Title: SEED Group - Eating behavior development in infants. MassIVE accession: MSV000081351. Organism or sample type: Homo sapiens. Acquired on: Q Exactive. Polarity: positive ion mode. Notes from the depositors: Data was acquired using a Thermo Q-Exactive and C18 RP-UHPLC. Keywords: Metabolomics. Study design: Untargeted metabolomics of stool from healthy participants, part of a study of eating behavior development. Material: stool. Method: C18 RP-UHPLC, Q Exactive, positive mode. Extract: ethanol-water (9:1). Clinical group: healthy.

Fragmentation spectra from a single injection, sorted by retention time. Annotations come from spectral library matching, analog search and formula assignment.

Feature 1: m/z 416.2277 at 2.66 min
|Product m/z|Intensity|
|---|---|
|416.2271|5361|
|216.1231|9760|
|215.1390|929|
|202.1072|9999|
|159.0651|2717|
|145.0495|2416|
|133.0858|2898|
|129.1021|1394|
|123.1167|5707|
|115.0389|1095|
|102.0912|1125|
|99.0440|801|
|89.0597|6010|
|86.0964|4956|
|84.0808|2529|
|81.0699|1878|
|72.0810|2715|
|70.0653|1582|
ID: C20H34NO8+; most likely C20H33NO8 as [M+H]+. No structure assigned.
Peak assignments: 70.0653: C4H8N+ | 72.0810: C4H10N+ | 81.0699: C6H9+ | 84.0808: C5H10N+ | 86.0964: C5H12N+ | 89.0597: C4H9O2+ | 99.0440: C5H7O2+ | 102.0912: C5H12NO+ | 115.0389: C5H7O3+ | 123.1167: C9H15+ | 145.0495: C6H9O4+ | 159.0651: C7H11O4+ | 202.1072: C9H16NO4+ | 216.1231: C10H18NO4+ | 416.2271: C20H34NO8+ precursor

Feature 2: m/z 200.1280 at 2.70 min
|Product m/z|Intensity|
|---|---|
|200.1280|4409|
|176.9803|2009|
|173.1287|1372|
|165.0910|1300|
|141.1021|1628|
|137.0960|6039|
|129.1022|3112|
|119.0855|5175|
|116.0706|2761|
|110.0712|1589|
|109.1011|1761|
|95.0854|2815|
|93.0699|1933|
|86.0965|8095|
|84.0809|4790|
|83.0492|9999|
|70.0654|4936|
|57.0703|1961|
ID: Ion formula C10H18NO3+; adduct and structure open.
Peak assignments: 57.0703: C4H9+ | 83.0492: C5H7O+ | 93.0699: C7H9+ | 95.0854: C7H11+ | 109.1011: C8H13+ | 119.0855: C9H11+ | 137.0960: C9H13O+ | 165.0910: C10H13O2+ | 200.1280: C10H18NO3+ precursor

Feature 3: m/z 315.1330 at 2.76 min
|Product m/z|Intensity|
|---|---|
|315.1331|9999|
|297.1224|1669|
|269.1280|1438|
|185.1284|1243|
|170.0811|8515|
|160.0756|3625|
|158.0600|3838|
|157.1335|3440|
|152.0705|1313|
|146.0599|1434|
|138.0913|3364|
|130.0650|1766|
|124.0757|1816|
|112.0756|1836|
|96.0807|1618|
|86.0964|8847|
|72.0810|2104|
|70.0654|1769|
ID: C17H19N2O4+; most likely C17H18N2O4 as [M+H]+. No structure assigned.
Peak assignments: 70.0654: C4H8N+ | 72.0810: C4H10N+ | 86.0964: C5H12N+ | 96.0807: C6H10N+ | 112.0756: C6H10NO+ | 124.0757: C7H10NO+ | 130.0650: C9H8N+ | 138.0913: C8H12NO+ | 146.0599: C9H8NO+ | 152.0705: C8H10NO2+ | 158.0600: C10H8NO+ | 160.0756: C10H10NO+ | 170.0811: C8H12NO3+ | 269.1280: C16H17N2O2+ | 297.1224: C17H17N2O3+ | 315.1331: C17H19N2O4+ precursor

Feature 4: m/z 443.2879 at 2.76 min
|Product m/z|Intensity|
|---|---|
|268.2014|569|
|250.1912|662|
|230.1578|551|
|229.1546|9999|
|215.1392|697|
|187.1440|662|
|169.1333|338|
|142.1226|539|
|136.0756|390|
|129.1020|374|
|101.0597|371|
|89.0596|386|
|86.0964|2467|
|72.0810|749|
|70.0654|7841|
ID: C21H39N4O6+; most likely C21H38N4O6 as [M+H]+. No structure assigned.
Peak assignments: 70.0654: C4H8N+ | 72.0810: C4H10N+ | 86.0964: C5H12N+ | 142.1226: C8H16NO+ | 187.1440: C9H19N2O2+ | 215.1392: C10H19N2O3+ | 229.1546: C11H21N2O3+ | 250.1912: C14H24N3O+ | 268.2014: C14H26N3O2+

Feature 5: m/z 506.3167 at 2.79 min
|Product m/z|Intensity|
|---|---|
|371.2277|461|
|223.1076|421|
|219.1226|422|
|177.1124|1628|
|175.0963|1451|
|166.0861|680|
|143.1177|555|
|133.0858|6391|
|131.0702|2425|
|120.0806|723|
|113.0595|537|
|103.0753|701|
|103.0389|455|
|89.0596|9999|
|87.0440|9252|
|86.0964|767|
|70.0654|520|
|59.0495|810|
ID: C21H48NO12+; most likely C21H44O12 as [M+NH4]+. No structure assigned. Likely class: Organooxygen compounds.
Peak assignments: 59.0495: C3H7O+ | 87.0440: C4H7O2+ | 89.0596: C4H9O2+ | 103.0389: C4H7O3+ | 103.0753: C5H11O2+ | 113.0595: C6H9O2+ | 131.0702: C6H11O3+ | 166.0861: C9H12NO2+ | 175.0963: C8H15O4+ | 177.1124: C8H17O4+ | 219.1226: C10H19O5+ | 371.2277: C16H35O9+

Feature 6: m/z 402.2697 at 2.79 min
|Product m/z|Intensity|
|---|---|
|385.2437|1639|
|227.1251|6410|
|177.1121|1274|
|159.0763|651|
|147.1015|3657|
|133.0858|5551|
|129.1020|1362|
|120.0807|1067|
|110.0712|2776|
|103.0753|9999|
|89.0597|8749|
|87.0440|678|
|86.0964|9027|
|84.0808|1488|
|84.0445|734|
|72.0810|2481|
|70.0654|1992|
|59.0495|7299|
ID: Ion formula C17H40NO9+; adduct and structure open.
Peak assignments: 59.0495: C3H7O+ | 87.0440: C4H7O2+ | 89.0597: C4H9O2+ | 103.0753: C5H11O2+ | 147.1015: C7H15O3+ | 177.1121: C8H17O4+ | 385.2437: C17H37O9+

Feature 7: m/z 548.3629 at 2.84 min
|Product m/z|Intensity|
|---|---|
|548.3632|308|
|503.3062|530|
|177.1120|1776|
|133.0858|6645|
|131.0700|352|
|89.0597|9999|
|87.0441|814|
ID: C24H54NO12+; most likely C24H50O12 as [M+NH4]+. No structure assigned.
Chance of each structure for C24H50O12 [M+NH4]+: CCOCCOCCOCCOCCOCCOCCOCCOCCOCCOCCOCCO (in silico) 13% | other 87%
Peak assignments: 87.0441: C4H7O2+ | 89.0597: C4H9O2+ | 177.1120: C8H17O4+ | 503.3062: C22H47O12+ | 548.3632: C24H54NO12+ precursor

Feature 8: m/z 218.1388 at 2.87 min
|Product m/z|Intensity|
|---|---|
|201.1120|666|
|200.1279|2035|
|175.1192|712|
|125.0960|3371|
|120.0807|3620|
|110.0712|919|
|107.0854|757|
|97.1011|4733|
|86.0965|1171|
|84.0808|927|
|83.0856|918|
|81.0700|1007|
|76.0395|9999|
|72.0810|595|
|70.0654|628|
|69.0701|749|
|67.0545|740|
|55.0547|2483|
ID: Ion formula C10H20NO4+; adduct and structure open.
Peak assignments: 55.0547: C4H7+ | 67.0545: C5H7+ | 69.0701: C5H9+ | 70.0654: C4H8N+ | 72.0810: C4H10N+ | 76.0395: C2H6NO2+ | 81.0700: C6H9+ | 83.0856: C6H11+ | 84.0808: C5H10N+ | 86.0965: C5H12N+ | 97.1011: C7H13+ | 107.0854: C8H11+ | 120.0807: C8H10N+ | 125.0960: C8H13O+ | 200.1279: C10H18NO3+ | 201.1120: C10H17O4+

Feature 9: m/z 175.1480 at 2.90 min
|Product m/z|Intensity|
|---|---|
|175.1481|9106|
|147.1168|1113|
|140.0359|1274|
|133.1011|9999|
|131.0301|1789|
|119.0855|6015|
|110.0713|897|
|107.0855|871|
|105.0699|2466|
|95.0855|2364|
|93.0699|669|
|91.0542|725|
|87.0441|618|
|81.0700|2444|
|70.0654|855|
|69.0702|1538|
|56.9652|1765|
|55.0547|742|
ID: Ion formula C13H19+; adduct and structure open.
Peak assignments: 55.0547: C4H7+ | 69.0702: C5H9+ | 81.0700: C6H9+ | 91.0542: C7H7+ | 93.0699: C7H9+ | 95.0855: C7H11+ | 105.0699: C8H9+ | 107.0855: C8H11+ | 119.0855: C9H11+ | 147.1168: C11H15+ | 175.1481: C13H19+ precursor

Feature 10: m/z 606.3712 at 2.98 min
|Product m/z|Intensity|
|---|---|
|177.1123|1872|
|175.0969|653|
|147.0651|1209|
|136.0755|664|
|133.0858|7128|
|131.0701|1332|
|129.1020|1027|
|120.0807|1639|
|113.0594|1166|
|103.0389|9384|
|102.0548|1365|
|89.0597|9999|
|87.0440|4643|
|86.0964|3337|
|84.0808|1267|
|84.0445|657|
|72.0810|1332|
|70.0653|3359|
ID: Ion formula C26H56NO14+; adduct and structure open.
Peak assignments: 87.0440: C4H7O2+ | 89.0597: C4H9O2+ | 103.0389: C4H7O3+ | 113.0594: C6H9O2+ | 131.0701: C6H11O3+ | 147.0651: C6H11O4+ | 175.0969: C8H15O4+ | 177.1123: C8H17O4+

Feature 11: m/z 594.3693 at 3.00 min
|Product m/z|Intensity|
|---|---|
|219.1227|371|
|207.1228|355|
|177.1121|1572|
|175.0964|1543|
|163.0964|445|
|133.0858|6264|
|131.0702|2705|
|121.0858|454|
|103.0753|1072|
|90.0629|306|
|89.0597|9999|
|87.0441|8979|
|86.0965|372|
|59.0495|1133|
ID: C25H56NO14+; most likely C25H52O14 as [M+NH4]+. No structure assigned.
Peak assignments: 59.0495: C3H7O+ | 87.0441: C4H7O2+ | 89.0597: C4H9O2+ | 103.0753: C5H11O2+ | 121.0858: C5H13O3+ | 131.0702: C6H11O3+ | 163.0964: C7H15O4+ | 175.0964: C8H15O4+ | 177.1121: C8H17O4+

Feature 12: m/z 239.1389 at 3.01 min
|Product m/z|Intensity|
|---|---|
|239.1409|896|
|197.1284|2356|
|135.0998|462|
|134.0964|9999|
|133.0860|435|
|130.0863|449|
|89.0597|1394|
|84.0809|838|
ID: Tentative composition C12H19N2O3+. Likely class: Carboxylic acids and derivatives.
Peak assignments: 84.0809: C5H10N+ | 130.0863: C6H12NO2+ | 134.0964: C9H12N+ | 197.1284: C10H17N2O2+ | 239.1409: C12H19N2O3+ precursor

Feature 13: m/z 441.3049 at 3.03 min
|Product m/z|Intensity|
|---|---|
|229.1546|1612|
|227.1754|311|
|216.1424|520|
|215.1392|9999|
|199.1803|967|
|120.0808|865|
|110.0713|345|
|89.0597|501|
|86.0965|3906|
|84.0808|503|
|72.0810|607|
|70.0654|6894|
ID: C22H41N4O5+; most likely C22H40N4O5 as [M+H]+. No structure assigned. Likely class: Polypeptides.
Chance of each structure for C22H40N4O5 [M+H]+: CCC(C)C(NC(=O)C(N)CC(C)C)C(=O)N1CCCC1C(=O)NC(C(=O)O)C(C)C (in silico) 4% | CC(C)CC(N)C(=O)NC(CC(C)C)C(=O)N1CCCC1C(=O)NC(C(=O)O)C(C)C (in silico) 3% | CCC(C)C(N)C(=O)NC(C(=O)N1CCCC1C(=O)NC(C(=O)O)C(C)C)C(C)CC (in silico) 3% | other 90%
Peak assignments: 70.0654: C4H8N+ | 72.0810: C4H10N+ | 84.0808: C5H10N+ | 86.0965: C5H12N+ | 120.0808: C8H10N+ | 199.1803: C11H23N2O+ | 215.1392: C10H19N2O3+ | 229.1546: C11H21N2O3+

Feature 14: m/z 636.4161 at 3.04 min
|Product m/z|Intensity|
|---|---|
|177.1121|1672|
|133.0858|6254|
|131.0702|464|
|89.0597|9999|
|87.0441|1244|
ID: C28H62NO14+; most likely C28H58O14 as [M+NH4]+. No structure assigned. Likely class: Organooxygen compounds.
Chance of each structure for C28H58O14 [M+NH4]+: CCOCCOCCOCCOCCOCCOCCOCCOCCOCCOCCOCCOCCOCCO 19% | OCCOCCOCCOCCOCCOCCOCCCCOCCOCCOCCOCCOCCOCCO (in silico) 13% | other 68%
Peak assignments: 87.0441: C4H7O2+ | 89.0597: C4H9O2+ | 131.0702: C6H11O3+ | 177.1121: C8H17O4+

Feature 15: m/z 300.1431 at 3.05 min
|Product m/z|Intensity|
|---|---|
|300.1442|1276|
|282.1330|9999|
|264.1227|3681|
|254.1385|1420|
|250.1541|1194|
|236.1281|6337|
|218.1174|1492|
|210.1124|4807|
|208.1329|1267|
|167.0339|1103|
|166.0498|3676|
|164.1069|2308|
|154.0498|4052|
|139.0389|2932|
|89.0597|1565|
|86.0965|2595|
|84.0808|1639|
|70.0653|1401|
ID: C14H22NO6+; most likely C14H21NO6 as [M+H]+. No structure assigned.
Peak assignments: 70.0653: C4H8N+ | 84.0808: C5H10N+ | 86.0965: C5H12N+ | 89.0597: C4H9O2+ | 139.0389: C7H7O3+ | 154.0498: C7H8NO3+ | 164.1069: C10H14NO+ | 166.0498: C8H8NO3+ | 167.0339: C8H7O4+ | 208.1329: C12H18NO2+ | 210.1124: C11H16NO3+ | 218.1174: C13H16NO2+ | 236.1281: C13H18NO3+ | 254.1385: C13H20NO4+ | 264.1227: C14H18NO4+ | 282.1330: C14H20NO5+ | 300.1442: C14H22NO6+ precursor

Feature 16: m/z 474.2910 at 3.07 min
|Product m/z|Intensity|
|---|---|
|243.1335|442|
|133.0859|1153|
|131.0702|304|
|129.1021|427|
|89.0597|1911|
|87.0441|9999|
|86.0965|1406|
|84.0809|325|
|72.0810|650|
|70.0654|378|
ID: C20H44NO11+; most likely C20H40O11 as [M+NH4]+. No structure assigned. Likely class: Organooxygen compounds.
Chance of each structure for C20H40O11 [M+NH4]+: CC(=O)OCCOCCOCCOCCOCCOCCOCCOCCOCCO (in silico) 23% | other 77%
Peak assignments: 87.0441: C4H7O2+ | 89.0597: C4H9O2+

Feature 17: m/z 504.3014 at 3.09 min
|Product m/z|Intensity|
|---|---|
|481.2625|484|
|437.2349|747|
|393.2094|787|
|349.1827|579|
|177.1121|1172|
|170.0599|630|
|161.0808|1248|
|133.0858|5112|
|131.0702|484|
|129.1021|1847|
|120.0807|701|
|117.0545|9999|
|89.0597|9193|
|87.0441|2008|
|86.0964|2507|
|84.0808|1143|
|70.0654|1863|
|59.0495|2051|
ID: Ion formula C21H46NO12+; adduct and structure open. Likely class: Carboxylic acids and derivatives.
Peak assignments: 59.0495: C3H7O+ | 87.0441: C4H7O2+ | 89.0597: C4H9O2+ | 117.0545: C5H9O3+ | 131.0702: C6H11O3+ | 161.0808: C7H13O4+ | 170.0599: C11H8NO+ | 177.1121: C8H17O4+

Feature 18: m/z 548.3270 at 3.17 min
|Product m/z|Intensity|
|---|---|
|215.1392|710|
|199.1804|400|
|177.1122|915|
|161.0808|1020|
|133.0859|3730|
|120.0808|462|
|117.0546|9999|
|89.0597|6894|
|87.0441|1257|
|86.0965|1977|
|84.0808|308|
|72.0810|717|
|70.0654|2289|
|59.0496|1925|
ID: Ion formula C23H50NO13+; adduct and structure open.
Peak assignments: 59.0496: C3H7O+ | 87.0441: C4H7O2+ | 89.0597: C4H9O2+ | 117.0546: C5H9O3+ | 161.0808: C7H13O4+ | 177.1122: C8H17O4+

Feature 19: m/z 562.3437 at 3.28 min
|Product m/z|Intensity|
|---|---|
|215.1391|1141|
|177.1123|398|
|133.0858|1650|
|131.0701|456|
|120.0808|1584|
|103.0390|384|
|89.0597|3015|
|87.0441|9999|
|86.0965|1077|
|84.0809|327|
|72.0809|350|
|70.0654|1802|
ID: C24H52NO13+; most likely C24H48O13 as [M+NH4]+. No structure assigned. Likely class: Organooxygen compounds.
Chance of each structure for C24H48O13 [M+NH4]+: CC(=O)OCCOCCOCCOCCOCCOCCOCCOCCOCCOCCOCCO (in silico) 22% | other 78%
Peak assignments: 87.0441: C4H7O2+ | 89.0597: C4H9O2+ | 131.0701: C6H11O3+

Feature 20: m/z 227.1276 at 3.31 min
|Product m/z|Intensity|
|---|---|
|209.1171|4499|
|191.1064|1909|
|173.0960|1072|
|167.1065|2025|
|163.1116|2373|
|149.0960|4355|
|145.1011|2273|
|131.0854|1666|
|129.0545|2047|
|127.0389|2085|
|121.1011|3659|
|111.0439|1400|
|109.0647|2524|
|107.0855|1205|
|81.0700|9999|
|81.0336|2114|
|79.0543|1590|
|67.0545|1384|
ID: Ion formula C12H19O4+; adduct and structure open.
Peak assignments: 67.0545: C5H7+ | 79.0543: C6H7+ | 81.0336: C5H5O+ | 81.0700: C6H9+ | 107.0855: C8H11+ | 109.0647: C7H9O+ | 111.0439: C6H7O2+ | 121.1011: C9H13+ | 127.0389: C6H7O3+ | 129.0545: C6H9O3+ | 131.0854: C10H11+ | 145.1011: C11H13+ | 149.0960: C10H13O+ | 163.1116: C11H15O+ | 167.1065: C10H15O2+ | 173.0960: C12H13O+ | 191.1064: C12H15O2+ | 209.1171: C12H17O3+

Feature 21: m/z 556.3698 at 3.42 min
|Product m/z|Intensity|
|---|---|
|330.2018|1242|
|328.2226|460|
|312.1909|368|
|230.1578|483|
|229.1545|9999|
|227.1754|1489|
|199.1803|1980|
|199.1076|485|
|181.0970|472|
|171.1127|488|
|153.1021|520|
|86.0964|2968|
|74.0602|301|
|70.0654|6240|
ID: C27H50N5O7+; most likely C27H49N5O7 as [M+H]+. No structure assigned. Likely class: Polypeptides.
Peak assignments: 70.0654: C4H8N+ | 86.0964: C5H12N+ | 153.1021: C8H13N2O+ | 171.1127: C8H15N2O2+ | 181.0970: C9H13N2O2+ | 199.1076: C9H15N2O3+ | 199.1803: C11H23N2O+ | 227.1754: C12H23N2O2+ | 229.1545: C11H21N2O3+ | 328.2226: C16H30N3O4+ | 330.2018: C15H28N3O5+

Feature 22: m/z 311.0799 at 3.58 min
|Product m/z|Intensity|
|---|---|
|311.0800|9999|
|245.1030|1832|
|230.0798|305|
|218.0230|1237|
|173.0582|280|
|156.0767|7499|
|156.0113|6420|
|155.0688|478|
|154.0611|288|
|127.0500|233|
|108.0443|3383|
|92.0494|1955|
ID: [M+H]+, C12H14N4O4S, COc1cc(NS(=O)(=O)c2ccc(N)cc2)nc(OC)n1, Sulfadimethoxine [level 2] Alternative with the same formula: Sulfadoxine (COc1ncnc(NS(=O)(=O)c2ccc(N)cc2)c1OC). Belongs to Benzene and substituted derivatives.
Peak assignments: 92.0494: C6H6N+ | 108.0443: C6H6NO+ | 127.0500: C5H7N2O2+ | 154.0611: C6H8N3O2+ | 156.0113: C6H6NO2S+ | 156.0767: C6H10N3O2+ | 218.0230: C6H8N3O4S+ | 245.1030: C12H13N4O2+ | 311.0800: C12H15N4O4S+ precursor

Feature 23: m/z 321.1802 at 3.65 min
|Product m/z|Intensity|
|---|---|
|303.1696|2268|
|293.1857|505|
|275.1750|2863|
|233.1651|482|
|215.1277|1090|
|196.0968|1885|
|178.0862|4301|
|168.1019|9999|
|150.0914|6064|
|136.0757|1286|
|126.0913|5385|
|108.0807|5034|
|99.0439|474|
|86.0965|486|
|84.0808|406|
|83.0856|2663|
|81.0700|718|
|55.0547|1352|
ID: C17H25N2O4+; most likely C17H24N2O4 as [M+H]+. No structure assigned.
Peak assignments: 55.0547: C4H7+ | 81.0700: C6H9+ | 83.0856: C6H11+ | 84.0808: C5H10N+ | 86.0965: C5H12N+ | 99.0439: C5H7O2+ | 108.0807: C7H10N+ | 126.0913: C7H12NO+ | 136.0757: C8H10NO+ | 150.0914: C9H12NO+ | 168.1019: C9H14NO2+ | 178.0862: C10H12NO2+ | 196.0968: C10H14NO3+ | 215.1277: C11H19O4+ | 233.1651: C14H21N2O+ | 275.1750: C16H23N2O2+ | 293.1857: C16H25N2O3+ | 303.1696: C17H23N2O3+

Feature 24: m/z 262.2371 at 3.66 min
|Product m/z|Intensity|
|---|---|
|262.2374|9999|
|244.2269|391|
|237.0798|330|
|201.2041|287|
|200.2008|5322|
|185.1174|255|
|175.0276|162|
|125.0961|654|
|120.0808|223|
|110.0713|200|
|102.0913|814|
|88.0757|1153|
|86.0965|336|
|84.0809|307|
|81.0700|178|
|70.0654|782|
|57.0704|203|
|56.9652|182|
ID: Ion formula C14H32NO3+; adduct and structure open. Likely class: Organonitrogen compounds.
Peak assignments: 70.0654: C4H8N+ | 84.0809: C5H10N+ | 86.0965: C5H12N+ | 88.0757: C4H10NO+ | 102.0913: C5H12NO+ | 125.0961: C8H13O+ | 200.2008: C12H26NO+ | 244.2269: C14H30NO2+ | 262.2374: C14H32NO3+ precursor

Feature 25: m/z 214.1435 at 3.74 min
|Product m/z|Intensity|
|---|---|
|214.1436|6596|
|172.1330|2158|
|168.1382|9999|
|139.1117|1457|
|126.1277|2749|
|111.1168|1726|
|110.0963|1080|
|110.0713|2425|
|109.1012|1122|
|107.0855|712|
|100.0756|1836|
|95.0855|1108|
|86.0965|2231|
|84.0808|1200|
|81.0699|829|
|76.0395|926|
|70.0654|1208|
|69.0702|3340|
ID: C11H20NO3+; most likely C11H19NO3 as [M+H]+. No structure assigned. Likely class: Carboxylic acids and derivatives.
Chance of each structure for C11H19NO3 [M+H]+: 4-methyl-2-[[(Z)-4-oxopent-2-en-2-yl]amino]pentanoic acid, CC(=O)C=C(C)NC(CC(C)C)C(=O)O 15% | CCC(C)C(NC(C)=CC(C)=O)C(=O)O (in silico) 11% | 3-acetamido-5-methyloct-2-enoic acid, CCCC(C)CC(=CC(=O)O)NC(C)=O 5% | other 69%
Peak assignments: 69.0702: C5H9+ | 70.0654: C4H8N+ | 76.0395: C2H6NO2+ | 81.0699: C6H9+ | 84.0808: C5H10N+ | 86.0965: C5H12N+ | 95.0855: C7H11+ | 100.0756: C5H10NO+ | 107.0855: C8H11+ | 109.1012: C8H13+ | 110.0963: C7H12N+ | 111.1168: C8H15+ | 126.1277: C8H16N+ | 139.1117: C9H15O+ | 168.1382: C10H18NO+ | 172.1330: C9H18NO2+ | 214.1436: C11H20NO3+ precursor

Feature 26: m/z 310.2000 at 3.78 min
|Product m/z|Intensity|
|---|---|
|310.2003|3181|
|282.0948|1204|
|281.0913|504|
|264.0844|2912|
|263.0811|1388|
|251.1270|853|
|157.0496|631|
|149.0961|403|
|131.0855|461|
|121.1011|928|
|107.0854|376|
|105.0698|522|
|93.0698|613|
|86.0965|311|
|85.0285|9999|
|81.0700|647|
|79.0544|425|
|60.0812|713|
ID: Level 3: CAR 10:3 | C17H27NO4 | [M+H]+.
Peak assignments: 60.0812: C3H10N+ | 79.0544: C6H7+ | 81.0700: C6H9+ | 85.0285: C4H5O2+ | 93.0698: C7H9+ | 105.0698: C8H9+ | 121.1011: C9H13+ | 131.0855: C10H11+ | 149.0961: C10H13O+ | 157.0496: C7H9O4+ | 251.1270: C14H19O4+ | 310.2003: C17H28NO4+ precursor

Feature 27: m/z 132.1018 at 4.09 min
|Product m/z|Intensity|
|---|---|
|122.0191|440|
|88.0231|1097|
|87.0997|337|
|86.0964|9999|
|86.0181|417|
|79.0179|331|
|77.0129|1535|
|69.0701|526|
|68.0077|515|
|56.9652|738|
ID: C6H14NO2+; most likely C6H13NO2 as [M+H]+. No structure assigned. Likely class: Carboxylic acids and derivatives.
Chance of each structure for C6H13NO2 [M+H]+: Leucine, CC(C)CC(N)C(=O)O 50% | Isoleucine, CCC(C)C(N)C(=O)O 8% | Norleucine, CCCCC(N)C(=O)O 3% | other 39%
Peak assignments: 69.0701: C5H9+ | 86.0964: C5H12N+

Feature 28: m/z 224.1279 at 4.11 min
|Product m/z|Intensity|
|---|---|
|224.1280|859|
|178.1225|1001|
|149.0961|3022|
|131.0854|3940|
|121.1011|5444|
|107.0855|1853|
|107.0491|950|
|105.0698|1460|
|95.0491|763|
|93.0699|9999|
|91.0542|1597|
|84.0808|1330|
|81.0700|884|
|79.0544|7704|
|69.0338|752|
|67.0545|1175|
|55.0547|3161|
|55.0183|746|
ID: Ion formula C12H18NO3+; adduct and structure open.
Peak assignments: 55.0183: C3H3O+ | 55.0547: C4H7+ | 67.0545: C5H7+ | 69.0338: C4H5O+ | 79.0544: C6H7+ | 81.0700: C6H9+ | 84.0808: C5H10N+ | 91.0542: C7H7+ | 93.0699: C7H9+ | 95.0491: C6H7O+ | 105.0698: C8H9+ | 107.0491: C7H7O+ | 107.0855: C8H11+ | 121.1011: C9H13+ | 131.0854: C10H11+ | 149.0961: C10H13O+ | 178.1225: C11H16NO+ | 224.1280: C12H18NO3+ precursor

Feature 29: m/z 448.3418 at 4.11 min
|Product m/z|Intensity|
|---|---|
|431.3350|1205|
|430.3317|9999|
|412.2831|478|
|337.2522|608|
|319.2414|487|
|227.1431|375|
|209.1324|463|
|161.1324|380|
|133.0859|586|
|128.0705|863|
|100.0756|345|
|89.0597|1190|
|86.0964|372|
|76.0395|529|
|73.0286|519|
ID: Ion formula C27H46NO4+; adduct and structure open.
Peak assignments: 73.0286: C3H5O2+ | 76.0395: C2H6NO2+ | 128.0705: C6H10NO2+ | 209.1324: C16H17+ | 319.2414: C24H31+ | 337.2522: C24H33O+ | 430.3317: C27H44NO3+
